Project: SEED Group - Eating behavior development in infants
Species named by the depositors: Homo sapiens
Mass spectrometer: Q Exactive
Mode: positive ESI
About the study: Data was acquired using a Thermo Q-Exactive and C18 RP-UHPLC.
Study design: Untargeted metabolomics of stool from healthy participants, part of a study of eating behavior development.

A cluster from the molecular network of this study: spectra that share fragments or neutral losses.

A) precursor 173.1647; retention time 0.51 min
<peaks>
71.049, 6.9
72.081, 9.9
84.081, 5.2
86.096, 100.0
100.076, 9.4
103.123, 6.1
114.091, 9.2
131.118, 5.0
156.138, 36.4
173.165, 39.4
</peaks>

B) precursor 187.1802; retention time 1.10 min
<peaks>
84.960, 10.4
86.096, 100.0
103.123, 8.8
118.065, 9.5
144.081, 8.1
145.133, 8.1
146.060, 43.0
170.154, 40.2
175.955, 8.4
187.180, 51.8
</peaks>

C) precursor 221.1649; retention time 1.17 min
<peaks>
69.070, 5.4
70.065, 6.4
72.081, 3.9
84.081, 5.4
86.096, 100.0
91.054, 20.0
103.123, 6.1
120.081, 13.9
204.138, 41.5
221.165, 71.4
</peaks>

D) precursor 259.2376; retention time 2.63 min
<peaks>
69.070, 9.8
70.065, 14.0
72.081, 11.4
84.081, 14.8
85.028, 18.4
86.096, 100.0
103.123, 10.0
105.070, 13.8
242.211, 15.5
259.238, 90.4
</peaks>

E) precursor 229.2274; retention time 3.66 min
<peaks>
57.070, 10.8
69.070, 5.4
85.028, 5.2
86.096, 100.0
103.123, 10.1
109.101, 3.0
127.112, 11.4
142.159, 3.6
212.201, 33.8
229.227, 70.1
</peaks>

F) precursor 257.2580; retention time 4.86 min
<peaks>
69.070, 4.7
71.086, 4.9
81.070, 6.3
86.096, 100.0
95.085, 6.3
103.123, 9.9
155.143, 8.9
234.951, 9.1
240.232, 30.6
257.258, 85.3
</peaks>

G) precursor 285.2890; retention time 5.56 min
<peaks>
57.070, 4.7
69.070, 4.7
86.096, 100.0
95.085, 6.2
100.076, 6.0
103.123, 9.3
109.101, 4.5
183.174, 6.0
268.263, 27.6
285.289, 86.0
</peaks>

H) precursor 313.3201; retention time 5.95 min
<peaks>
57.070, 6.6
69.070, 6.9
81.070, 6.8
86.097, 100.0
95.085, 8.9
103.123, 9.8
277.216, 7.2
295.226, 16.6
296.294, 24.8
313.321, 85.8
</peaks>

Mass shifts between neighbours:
E to G: +56.062, +C4H8
E to F: +28.031, +C2H4
A to E: +56.063, +C4H8
C to E: +8.063, +H8
E to D: +30.010, +CH2O
B to E: +42.047, +C3H6
G to H: +28.031, +C2H4

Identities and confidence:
E: Level 2: C13H28N2O | [M+H]+ | C(CCCN)CNC(=O)CCCCCCC
G: C17H37N2O+; most likely C17H36N2O as [M+H]+. No structure assigned.
F: [M+H]+ of C15H32N2O; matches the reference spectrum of CCCCCCCCCC(=O)NCCCCCN.
A: C9H21N2O+; most likely C9H20N2O as [M+H]+. No structure assigned. Class: Carboximidic acids and derivatives.
C: C13H21N2O+; most likely C13H20N2O as [M+H]+. No structure assigned. Class: Benzene and substituted derivatives.
D: C14H31N2O2+; most likely C14H30N2O2 as [M+H]+. No structure assigned. Class: Fatty Acyls.
B: C10H23N2O+; most likely C10H22N2O as [M+H]+. No structure assigned.
H: C19H41N2O+; most likely C19H40N2O as [M+H]+. No structure assigned. Class: Fatty Acyls.
